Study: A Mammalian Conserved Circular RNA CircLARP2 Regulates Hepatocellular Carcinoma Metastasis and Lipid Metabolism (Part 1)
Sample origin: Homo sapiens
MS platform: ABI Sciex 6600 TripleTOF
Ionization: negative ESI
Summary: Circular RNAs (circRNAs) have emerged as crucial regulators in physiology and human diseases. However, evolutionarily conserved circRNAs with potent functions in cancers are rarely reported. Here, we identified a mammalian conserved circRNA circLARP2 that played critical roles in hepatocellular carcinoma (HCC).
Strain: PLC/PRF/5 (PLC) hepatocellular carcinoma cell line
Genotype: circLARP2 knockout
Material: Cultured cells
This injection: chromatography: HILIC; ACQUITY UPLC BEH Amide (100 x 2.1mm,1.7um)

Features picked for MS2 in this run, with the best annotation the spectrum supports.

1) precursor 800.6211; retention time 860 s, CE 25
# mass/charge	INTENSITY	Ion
78.9581	23.0
140.0118	3.6
168.0429	51.9	C4H11NO4P-
169.0471	6.8
253.2182	100.0	C16H29O2-
253.2472	5.9
281.2501	24.2	C18H33O2-
301.9008	5.0
337.3122	4.2	C22H41O2-
339.3264	5.6
367.3586	29.6	C24H47O2-
Annotation: Fragments are those of a phosphatidylethanolamine. Mass fits PE 16:1_24:0, C45H88NO8P, as [M-H]-. Double-bond positions are not determined.

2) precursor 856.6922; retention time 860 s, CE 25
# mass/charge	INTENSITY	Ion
85.0288	4.7	C4H5O2-
89.0236	61.5
101.0238	54.5	C4H5O3-
113.0238	33.0	C5H5O3-
119.0343	43.8
131.0340	4.7
133.1246	3.2
143.0344	8.6
148.1255	3.5
149.0455	4.6	C5H9O5-
152.1556	3.0
161.0461	8.9	C6H9O5-
179.0560	16.5	C6H11O6-
201.8050	2.6
263.2401	3.6
281.2505	3.5
301.9489	5.8
360.9909	3.3
366.3781	3.6
367.3593	7.3	C24H47O2-
392.3904	8.3	C26H50NO-
403.4265	3.4
500.6050	3.3
600.6087	3.4
648.6323	100.0	C42H82NO3-
695.1111	3.0
810.5161	6.0
810.6859	90.4	C48H92NO8- (loss of CH2O2)
Annotation: Ion formula C49H94NO10-; adduct and structure open. (p = 0.99)

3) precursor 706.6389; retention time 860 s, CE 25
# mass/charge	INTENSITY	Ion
163.0737	10.5
271.2113	29.4
390.3772	29.8
660.6324	100.0	C43H82NO3- (loss of CH2O2)
Annotation: Ion formula C44H84NO5-; adduct and structure open. (p = 0.99)

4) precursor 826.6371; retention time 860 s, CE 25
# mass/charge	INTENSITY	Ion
94.0808	3.9
168.0439	3.9
279.2341	100.0	C18H31O2-
281.2492	28.1	C18H33O2-
301.9471	9.7
307.2676	4.9
363.3318	4.4
365.3460	9.9
367.3586	32.2	C24H47O2-
427.1975	4.4
621.3079	3.7
826.6443	20.6	precursor
Annotation: Ion formula C47H89NO8P-; adduct and structure open. Class: Glycerophospholipids. (p = 0.99)

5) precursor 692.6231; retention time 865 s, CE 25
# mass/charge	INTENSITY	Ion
124.1377	2.2
235.2073	6.4	C16H27O-
261.2233	7.0	C18H29O-
308.1942	3.1
343.7724	2.4
349.3492	3.1
366.3759	5.5	C24H48NO-
367.3610	2.8
392.3902	17.0	C26H50NO-
598.5945	2.8
616.6021	6.2
646.6171	100.0	C42H80NO3- (loss of CH2O2)
646.7386	4.8
Annotation: Ion formula C43H82NO5-; adduct and structure open. (p = 1.00)

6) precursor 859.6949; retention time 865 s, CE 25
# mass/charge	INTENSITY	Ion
78.9582	6.4
168.0429	23.0	C4H11NO4P-
799.6729	100.0	C46H92N2O6P- (loss of C2H4O2)
Annotation: Level 3: SM 42:1;O2 | C47H95N2O6P | [M+HCOO]-.

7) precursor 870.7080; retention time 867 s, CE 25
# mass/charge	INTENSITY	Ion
85.0287	4.4
89.0236	65.2
101.0236	46.3
113.0237	27.2
119.0345	37.2	C4H7O4-
131.0344	3.7
136.8845	2.4
143.0345	9.8	C6H7O4-
161.0454	6.6	C6H9O5-
179.0564	18.3	C6H11O6-
263.2369	3.7
280.8347	2.6
343.1190	2.5
363.3707	2.9
381.3759	10.1	C25H49O2-
406.4092	7.2
418.7566	2.7
422.4096	3.1
493.7925	2.6
525.8196	2.5
537.4271	2.3
614.6281	3.6
662.6478	100.0	C43H84NO3-
824.7020	98.5	C49H94NO8- (loss of CH2O2)
824.8821	3.6
Annotation: Ion formula C50H96NO10-; adduct and structure open. Class: Sphingolipids. (p = 0.99)

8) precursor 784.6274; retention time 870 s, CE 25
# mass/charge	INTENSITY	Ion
140.0112	3.2
255.2357	5.3
281.2491	16.4	C18H33O2-
309.2817	27.0	C20H37O2-
337.3125	100.0	C22H41O2-
365.3444	45.7	C24H45O2-
446.3088	4.5
464.3173	7.0	C23H47NO6P-
784.6249	27.3	precursor
Annotation: Ion formula C45H87NO7P-; adduct and structure open. (p = 0.97)

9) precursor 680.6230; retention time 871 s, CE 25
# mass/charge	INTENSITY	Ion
134.8211	5.4
207.8008	5.4
378.3745	12.1	C25H48NO-
634.6166	100.0	C41H80NO3- (loss of CH2O2)
Annotation: Ion formula C42H82NO5-; adduct and structure open. Class: Sphingolipids. (p = 0.99)

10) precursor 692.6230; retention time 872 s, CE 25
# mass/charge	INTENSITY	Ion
124.9607	3.2
216.9425	3.5
235.2096	4.9
261.2252	6.8
349.3504	4.2
352.9220	5.4
366.3743	7.5	C24H48NO-
367.3605	7.2
390.3725	3.4
392.3903	23.4	C26H50NO-
393.3779	4.8
408.3872	6.3
436.4193	3.9
616.6055	9.4	C41H78NO2- (loss of C2H4O3)
646.6169	100.0	C42H80NO3- (loss of CH2O2)
662.6440	4.9
Annotation: Ion formula C43H82NO5-; adduct and structure open. (p = 1.00)

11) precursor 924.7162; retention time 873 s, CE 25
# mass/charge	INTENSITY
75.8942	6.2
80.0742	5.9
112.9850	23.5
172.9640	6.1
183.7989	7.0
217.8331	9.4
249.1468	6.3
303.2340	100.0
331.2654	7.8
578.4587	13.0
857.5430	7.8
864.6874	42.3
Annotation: Unknown.

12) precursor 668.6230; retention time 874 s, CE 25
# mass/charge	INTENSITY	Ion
267.2353	2.6
268.2388	2.6
364.3579	12.6
392.3904	2.7
411.4075	3.7
412.4117	3.3
423.4067	2.7
424.4073	3.2
574.5957	4.2	C39H76NO- (loss of C2H6O4)
590.5936	4.6
622.6167	100.0	C40H80NO3- (loss of CH2O2)
Annotation: Ion formula C41H82NO5-; adduct and structure open. Class: Sphingolipids. (p = 1.00)

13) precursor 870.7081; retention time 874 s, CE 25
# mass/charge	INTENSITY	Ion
89.0237	57.2
101.0237	56.7
112.9844	11.3
113.0239	21.2	C5H5O3-
119.0342	44.4
161.0451	10.2	C6H9O5-
179.0558	16.7	C6H11O6-
215.0503	10.1
662.6469	100.0	C43H84NO3-
824.7025	86.6	C49H94NO8- (loss of CH2O2)
Annotation: Ion formula C50H96NO10-; adduct and structure open. Class: Sphingolipids. (p = 0.99)

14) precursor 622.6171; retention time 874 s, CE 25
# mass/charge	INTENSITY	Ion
81.9682	3.1
239.2389	3.7	C16H31O-
321.3182	6.4	C22H41O-
339.3287	5.3	C22H43O2-
358.3788	3.5
364.3600	31.3	C24H46NO-
380.3549	7.0	C24H46NO2-
392.3918	5.9	C26H50NO-
408.3813	3.0
422.4405	2.7
574.5958	12.0	C39H76NO- (loss of CH4O2)
590.5911	11.5	C39H76NO2- (loss of CH4O)
622.6166	100.0	precursor
Annotation: Ion formula C40H80NO3-; adduct and structure open. (p = 1.00)

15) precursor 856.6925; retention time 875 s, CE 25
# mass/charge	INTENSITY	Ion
89.0236	50.4
101.0233	37.1
113.0239	17.1	C5H5O3-
119.0343	32.3
179.0566	14.5	C6H11O6-
255.2338	100.0	C16H31O2-
281.2504	14.9	C18H33O2-
365.3447	17.4	C24H45O2-
393.3769	47.7
648.6308	52.1	C42H82NO3-
810.6860	68.8	C48H92NO8- (loss of CH2O2)
856.6849	31.5	precursor
Annotation: Ion formula C49H94NO10-; adduct and structure open. (p = 0.94)

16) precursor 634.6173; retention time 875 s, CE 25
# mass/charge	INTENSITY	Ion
223.2064	2.9
237.2231	17.9	C16H29O-
249.2230	2.4	C17H29O-
263.2389	15.9	C18H31O-
266.2501	2.7	C17H32NO-
335.3334	11.7	C23H43O-
349.3471	1.7
352.3599	13.9	C23H46NO-
353.3441	9.6	C23H45O2-
364.3608	1.6
366.3758	2.4	C24H48NO-
367.3597	1.3
378.3755	56.0	C25H48NO-
392.3938	7.1
394.3707	8.7	C25H48NO2-
408.3866	1.4
586.5955	6.2	C40H76NO- (loss of CH4O2)
602.5906	8.3	C40H76NO2- (loss of CH4O)
604.6061	13.9	C40H78NO2- (loss of CH2O)
634.6171	100.0	precursor
Annotation: Ion formula C41H80NO3-; adduct and structure open. Class: Sphingolipids. (p = 1.00)

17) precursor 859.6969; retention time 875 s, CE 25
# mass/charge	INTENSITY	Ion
78.9583	6.2
89.0234	5.8
101.0236	4.3
113.0238	2.7
119.0345	4.8	C4H7O4-
168.0427	19.2	C4H11NO4P-
179.0571	2.1
281.2475	2.2
651.6520	9.3
799.6732	100.0	C46H92N2O6P- (loss of C2H4O2)
813.7055	9.1
Annotation: Fragments are those of a sphingomyelin. Mass fits SM 42:1;O2, C47H95N2O6P, as [M+HCOO]-.

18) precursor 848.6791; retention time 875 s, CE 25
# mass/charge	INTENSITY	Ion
84.0242	4.3
110.9139	3.5
112.9851	4.1
140.0952	3.7
255.2338	100.0	C16H31O2-
273.9409	3.5
304.9154	4.0
314.0236	3.5
550.4272	5.3	C29H61NO6P-
676.0242	4.6
788.6577	41.4	C45H91NO7P- (loss of C2H4O2)
848.6860	6.1	precursor
Annotation: C47H95NO9P-; most likely C46H94NO7P as [M+HCOO]-. No structure assigned. (p = 0.98)

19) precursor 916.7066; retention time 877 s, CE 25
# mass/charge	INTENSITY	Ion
112.9851	9.2
224.0712	3.3
255.2336	100.0	C16H31O2-
281.2532	4.0
283.2666	12.2
365.3433	22.2	C24H45O2-
393.3759	54.1	C26H49O2-
546.4722	3.2
856.6820	46.5	C49H95NO8P- (loss of C2H4O2)
Annotation: Fragments are those of a phosphatidylcholine. Mass fits PC 16:0_26:1, C50H98NO8P, as [M+HCOO]-. Double-bond positions are not determined.

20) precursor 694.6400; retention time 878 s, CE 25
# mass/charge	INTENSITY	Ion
157.1383	3.3
183.2028	2.5
194.8854	2.8
216.0782	5.4
274.8773	2.7
286.7697	2.7
351.4266	3.1
365.3429	5.3	C24H45O2-
390.3754	10.0	C26H48NO-
600.6133	3.9
648.6329	100.0	C42H82NO3- (loss of CH2O2)
Annotation: Ion formula C43H84NO5-; adduct and structure open. Class: Sphingolipids. (p = 1.00)
